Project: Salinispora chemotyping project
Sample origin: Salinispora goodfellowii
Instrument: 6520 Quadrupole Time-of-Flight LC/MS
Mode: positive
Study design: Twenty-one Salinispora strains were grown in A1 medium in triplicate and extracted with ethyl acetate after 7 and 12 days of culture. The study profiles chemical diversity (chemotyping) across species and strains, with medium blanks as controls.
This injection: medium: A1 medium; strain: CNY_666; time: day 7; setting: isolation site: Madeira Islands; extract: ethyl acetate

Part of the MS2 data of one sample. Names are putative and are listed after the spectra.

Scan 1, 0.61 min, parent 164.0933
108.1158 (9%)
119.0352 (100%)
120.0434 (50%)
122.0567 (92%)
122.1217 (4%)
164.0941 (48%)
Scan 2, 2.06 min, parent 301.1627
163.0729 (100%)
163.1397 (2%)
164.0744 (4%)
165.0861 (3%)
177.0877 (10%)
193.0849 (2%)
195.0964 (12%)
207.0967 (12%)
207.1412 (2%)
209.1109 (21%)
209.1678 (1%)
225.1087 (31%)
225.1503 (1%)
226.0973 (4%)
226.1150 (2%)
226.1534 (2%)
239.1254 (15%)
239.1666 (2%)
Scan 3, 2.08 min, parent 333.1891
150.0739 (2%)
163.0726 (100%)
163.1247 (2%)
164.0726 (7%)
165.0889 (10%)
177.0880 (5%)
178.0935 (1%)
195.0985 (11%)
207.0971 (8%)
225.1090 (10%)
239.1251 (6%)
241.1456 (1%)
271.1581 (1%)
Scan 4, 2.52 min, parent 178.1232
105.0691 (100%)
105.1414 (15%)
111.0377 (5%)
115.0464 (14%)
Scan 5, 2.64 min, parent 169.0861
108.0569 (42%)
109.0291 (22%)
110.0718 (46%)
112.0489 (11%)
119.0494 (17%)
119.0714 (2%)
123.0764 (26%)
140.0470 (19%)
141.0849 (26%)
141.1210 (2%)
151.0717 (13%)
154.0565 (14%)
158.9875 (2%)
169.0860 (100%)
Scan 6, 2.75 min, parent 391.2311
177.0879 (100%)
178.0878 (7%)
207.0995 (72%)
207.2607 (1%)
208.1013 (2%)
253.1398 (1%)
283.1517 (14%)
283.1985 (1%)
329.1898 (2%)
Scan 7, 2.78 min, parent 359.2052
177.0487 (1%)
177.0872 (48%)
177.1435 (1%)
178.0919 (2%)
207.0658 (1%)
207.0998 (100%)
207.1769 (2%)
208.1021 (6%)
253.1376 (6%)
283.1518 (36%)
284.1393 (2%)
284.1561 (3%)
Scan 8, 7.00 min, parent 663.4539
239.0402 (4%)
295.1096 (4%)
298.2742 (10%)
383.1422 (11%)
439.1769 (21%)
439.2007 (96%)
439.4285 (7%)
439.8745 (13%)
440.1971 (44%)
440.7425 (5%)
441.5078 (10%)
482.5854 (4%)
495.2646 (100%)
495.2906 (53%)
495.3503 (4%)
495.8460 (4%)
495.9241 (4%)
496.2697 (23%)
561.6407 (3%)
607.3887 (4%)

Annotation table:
1 (164.0933): 6-dimethylaminopurine, CN(C)c1ncnc2nc[nH]c12; C7H9N5, [M+H]+. No standard was run.
Peak assignments: m/z 164.0941 C7H10N5+ precursor; m/z 120.0434 C5H4N4+•; m/z 119.0352 C5H3N4+ loss of C2H7N
Structure candidates for C7H9N5 [M+H]+, most likely first: 6-dimethylaminopurine, CN(C)c1ncnc2nc[nH]c12 93%; not listed 7%
2 (301.1627): C11H21N6O4+; most likely C11H20N6O4 as [M+H]+. No structure assigned.
Peak assignments: m/z 239.1254 C9H15N6O2+ loss of C2H6O2; m/z 225.1087 C8H13N6O2+ loss of C3H8O2; m/z 177.0877 C6H13N2O4+; m/z 163.0729 C6H7N6+
Structure candidates, most likely first: COCNc1nc(N(CO)COC)nc(N(CO)COC)n1 as [M+H-H2O]+ 18%; COCNc1nc(NC(C)=O)nc(N(COC)COC)n1 as [M+H]+ 7%; COCN(CO)c1nc(NCO)nc(N(COC)COC)n1 as [M+H-H2O]+ 6%; COCNc1nc(N(C)COC)nc(N(C=O)COC)n1 as [M+H]+ 4%; not listed 65%
3 (333.1891): C12H25N6O5+; most likely C12H24N6O5 as [M+H]+. No structure assigned.
Peak assignments: m/z 239.1251 C9H15N6O2+ loss of C3H10O3; m/z 207.0971 C7H15N2O5+; m/z 195.0985 C6H15N2O5+; m/z 165.0889 C6H9N6+; m/z 163.0726 C6H7N6+
Structure candidates for C12H24N6O5 [M+H]+, most likely first: COCN(COC)c1nc(NCO)nc(N(COC)COC)n1 47%; COCNc1nc(N(CO)COC)nc(N(COC)COC)n1 30%; not listed 23%
4 (178.1232): Composition C11H16NO+; not identified further.
Peak assignments: m/z 105.0691 C8H9+ loss of C3H7NO
5 (169.0861): C9H13O3+; most likely C9H12O3 as [M+H]+. No structure assigned.
Peak assignments: m/z 169.0860 C9H13O3+ precursor; m/z 140.0470 C7H8O3+•; m/z 119.0494 C8H7O+ loss of CH6O2; m/z 109.0291 C6H5O2+ loss of C3H8O; m/z 108.0569 C7H8O+•
Structure candidates for C9H12O3 [M+H]+, most likely first: 4-hydroxy-3-methoxy-2-prop-2-enylcyclopent-2-en-1-one, C=CCC1=C(OC)C(O)CC1=O 34%; 6-methoxy-3-methylcyclohexa-1,5-diene-1-carboxylic acid, COC1=CCC(C)C=C1C(=O)O 6%; Salinilactone F, CCCC(=O)C12CC1COC2=O 4%; not listed 56%
6 (391.2311): Hexa(methoxymethyl)melamine, C15H30N6O6, [M+H]+, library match (level 2). SMILES COCN(COC)c1nc(N(COC)COC)nc(N(COC)COC)n1.
Peak assignments: m/z 283.1517 C13H21N3O4+•; m/z 253.1398 C9H21N2O6+; m/z 207.0995 C8H11N6O+
7 (359.2052): Composition C14H27N6O5+; not identified further. Class: Organonitrogen compounds.
Peak assignments: m/z 283.1518 C11H19N6O3+ loss of C3H8O2
Structure candidates for C14H28N6O6 [M+H-H2O]+, most likely first: COCN(CO)c1nc(N(COC)COC)nc(N(COC)COC)n1 30%; not listed 70%
8 (663.4539): Composition C42H64O4P+; not identified further.
Peak assignments: m/z 495.2646 C30H40O4P+; m/z 439.4285 C32H55+; m/z 439.2007 C26H32O4P+; m/z 383.1422 C22H24O4P+
Structure candidates for C42H63O4P [M+H]+, most likely first: Tris(2,4-di-tert-butylphenyl)phosphate, CC(C)(C)c1ccc(OP(=O)(Oc2ccc(C(C)(C)C)cc2C(C)(C)C)Oc2ccc(C(C)(C)C)cc2C(C)(C)C)c(C(C)(C)C)c1 13%; tris(2,6-ditert-butylphenyl) phosphate, CC(C)(C)c1cccc(C(C)(C)C)c1OP(=O)(Oc1c(C(C)(C)C)cccc1C(C)(C)C)Oc1c(C(C)(C)C)cccc1C(C)(C)C 4%; not listed 83%
